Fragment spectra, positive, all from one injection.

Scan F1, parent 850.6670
over 50%	184.0739
10 to 50%	125.0004 [C2H6O4P+], 86.0973 [C5H12N+]
up to 10%	850.6710 [precursor], 60.0817
Annotation?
ether phosphatidylcholine; PC O-42:5; C50H92NO7P; [M+H]+. Sum composition; the individual chains are not resolved. Eluted at 13.9 min.

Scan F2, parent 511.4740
over 50%	129.0551 [C6H9O3+], 85.1020 [C6H13+], 71.0864 [C5H11+], 57.0709 [C4H9+]
10 to 50%	469.3319, 311.2590 [C19H35O3+], 147.0655 [C6H11O4+], 111.0447 [C6H7O2+], 101.0604 [C5H9O2+], 99.1177 [C7H15+], 91.9306, 83.0501 [C5H7O+]
up to 10%	470.3338, 329.2694, 127.1486 [C9H19+], 113.1331 [C8H17+], 89.0605, 69.0709 [C5H9+], 59.0612, 55.0552
Which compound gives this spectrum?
The ion is C32H63O4+. Likely class: Fatty Acyls. Eluted at 13.9 min.

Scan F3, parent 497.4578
over 50%	85.1020 [C6H13+], 71.0864 [C5H11+], 57.0709 [C4H9+]
10 to 50%	297.2435 [C18H33O3+], 147.0655 [C6H11O4+], 129.0552 [C6H9O3+], 111.0446 [C6H7O2+], 101.0604 [C5H9O2+], 99.1175 [C7H15+]
up to 10%	311.2599 [C19H35O3+], 184.0744, 113.1334, 89.0604, 87.0449, 83.0500 [C5H7O+], 59.0614, 55.0552
Annotation?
The ion is C31H61O4+. Likely class: Fatty Acyls. Eluted at 13.9 min.

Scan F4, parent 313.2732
over 50%	313.2744 [precursor]
10 to 50%	109.1020 [C8H13+], 95.0862 [C7H11+], 85.1020 [C6H13+], 83.0864 [C6H11+], 81.0708 [C6H9+], 71.0864 [C5H11+], 67.0552 [C5H7+], 57.0709 [C4H9+]
up to 10%	279.2328 [C18H31O2+ (loss of CH6O)], 257.2484 [C16H33O2+ (loss of C3H4O)], 239.2374 [C16H31O+ (loss of C3H6O2)], 172.1700, 123.1174 [C9H15+], 111.1172, 103.0765 [C5H11O2+], 97.1016 [C7H13+], 91.9325, 89.0604, 69.0708 [C5H9+], 57.0345 [C3H5O+], 55.0553 [C4H7+]
Annotation?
The ion is C19H37O3+. Eluted at 13.9 min.

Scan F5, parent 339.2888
over 50%	339.2901 [precursor]
10 to 50%	121.1017 [C9H13+], 109.1018 [C8H13+], 97.1019 [C7H13+], 95.0863 [C7H11+], 83.0864 [C6H11+], 81.0708 [C6H9+], 69.0708 [C5H9+], 67.0551 [C5H7+], 55.0552 [C4H7+]
up to 10%	265.2531 [C18H33O+ (loss of C3H6O2)], 149.1332 [C11H17+], 135.1172 [C10H15+], 111.1174 [C8H15+], 107.0863 [C8H11+], 97.0657 [C6H9O+], 93.0707 [C7H9+], 91.9330, 79.0552 [C6H7+], 71.0864 [C5H11+], 57.0709 [C4H9+], 57.0345 [C3H5O+]
What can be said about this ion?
The ion is C21H39O3+. Possibly formed in the source. Eluted at 14.0 min.

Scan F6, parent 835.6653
over 50%	835.6700 [precursor], 652.6020, 146.9823, 86.0973 [C5H12N+]
10 to 50%	777.6013, 776.5941 [C44H84NNaO6P+ (loss of C3H9N)], 653.6082, 184.0739, 88.1129 [C5H14N+], 71.0739, 59.0614 [C2H7N2+]
up to 10%	612.6119, 125.0008, 91.9323, 81.0708 [C6H9+], 67.0552
What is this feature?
[M+Na]+ of SM 42:2;O2, C47H93N2O6P. Eluted at 14.0 min.

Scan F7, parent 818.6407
over 50%	184.0739
10 to 50%	760.5865, 86.0972 [C5H12N+]
up to 10%	761.5847 [C44H83NaO6P+ (loss of C3H7N)], 185.0777, 125.0003, 60.0818, 59.0614
Identity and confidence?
The ion is C47H90NNaO6P+. This ion alone may not settle the call. Eluted at 13.8 min.

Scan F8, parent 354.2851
over 50%	103.0761 [C5H11O2+]
10 to 50%	87.0449 [C4H7O2+], 59.0501 [C3H7O+]
up to 10%	175.1334 [C9H19O3+], 163.1332, 119.0709, 104.0794, 101.0969, 89.0605
Annotation?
Ion C17H40NO6+, likely [M+NH4]+ of C17H36O6; structure open. Likely class: Organooxygen compounds. Eluted at 13.9 min.
Candidates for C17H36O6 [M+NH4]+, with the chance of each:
  CCCCOCCOCCOCOCCOCCOCCCC: 0.42
  other: 0.58

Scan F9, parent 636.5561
over 50%	313.2745 [C19H37O3+]
10 to 50%	601.5189 [C39H69O4+ (loss of H2O + NH3)], 341.3063 [C21H41O3+], 339.2895 [C21H39O3+], 337.2749 [C21H37O3+], 311.2965 [C20H39O2+], 289.2544 [C20H33O+], 121.1017 [C9H13+], 109.1018 [C8H13+], 107.0863 [C8H11+], 95.0863 [C7H11+], 93.0707 [C7H9+], 91.9320, 88.1129, 83.0863 [C6H11+], 81.0707 [C6H9+], 79.0551 [C6H7+], 71.0865 [C5H11+], 69.0708 [C5H9+], 67.0552 [C5H7+], 59.0613, 57.0709 [C4H9+]
Best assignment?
Ion C39H74NO5+, likely [M+NH4]+ of C39H70O5; structure open. Likely class: Glycerolipids. Eluted at 13.8 min.

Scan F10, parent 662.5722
over 50%	627.5370 [C41H71O4+ (loss of H2O + NH3)], 495.2662, 339.2902 [C21H39O3+], 313.2749 [C19H37O3+], 95.0863 [C7H11+], 81.0708 [C6H9+]
10 to 50%	628.5405, 607.3918, 439.2023, 389.3065 [C25H41O3+], 383.1405, 327.0791, 136.0620, 135.1173 [C10H15+], 121.1017 [C9H13+], 93.0707 [C7H9+], 83.0863 [C6H11+], 79.0551 [C6H7+], 71.0865 [C5H11+], 69.0708 [C5H9+], 67.0552 [C5H7+], 57.0709 [C4H9+]
Best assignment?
The ion is C41H76NO5+. Likely class: Glycerolipids. Eluted at 13.8 min.

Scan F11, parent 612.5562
over 50%	577.5205 [C37H69O4+ (loss of H2O + NH3)]
10 to 50%	578.5239, 339.2900 [C21H39O3+], 313.2743 [C19H37O3+], 109.1018 [C8H13+], 97.1019 [C7H13+], 95.0863 [C7H11+], 85.1020 [C6H13+], 83.0863 [C6H11+], 81.0707 [C6H9+], 71.0864 [C5H11+], 69.0708 [C5H9+], 67.0551 [C5H7+], 57.0708 [C4H9+]
up to 10%	314.2774, 265.2533 [C18H33O+], 135.1173 [C10H15+], 123.1174 [C9H15+], 121.1017 [C9H13+], 111.1174 [C8H15+], 93.0706 [C7H9+], 55.0552 [C4H7+]
Annotation?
Lipid: DG 16:0_18:1 (C37H70O5, [M+NH4]+). Chain lengths come from the fragments; sn-positions and double-bond positions are open. Eluted at 13.9 min.

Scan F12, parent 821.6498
over 50%	184.0739, 86.0972 [C5H12N+]
10 to 50%	821.6516 [precursor], 762.5803 [C43H82NNaO6P+ (loss of C3H9N)], 639.5890, 638.5862, 146.9822, 125.0003, 59.0613 [C2H7N2+]
up to 10%	763.5875, 185.0774, 91.9284, 88.1130, 81.0709, 71.0739, 60.0817
What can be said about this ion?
The ion is C46H91N2NaO6P+. Likely class: Sphingolipids. Eluted at 14.0 min.

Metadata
Organism: Homo sapiens
Instrument: Q-Exactive
Preparation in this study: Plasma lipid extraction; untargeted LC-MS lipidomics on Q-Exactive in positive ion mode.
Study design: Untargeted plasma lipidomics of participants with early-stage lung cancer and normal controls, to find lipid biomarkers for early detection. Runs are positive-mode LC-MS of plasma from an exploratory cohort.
Material: plasma
Clinical group: normal control
Method: positive mode LC-MS, Q-Exactive
Dataset: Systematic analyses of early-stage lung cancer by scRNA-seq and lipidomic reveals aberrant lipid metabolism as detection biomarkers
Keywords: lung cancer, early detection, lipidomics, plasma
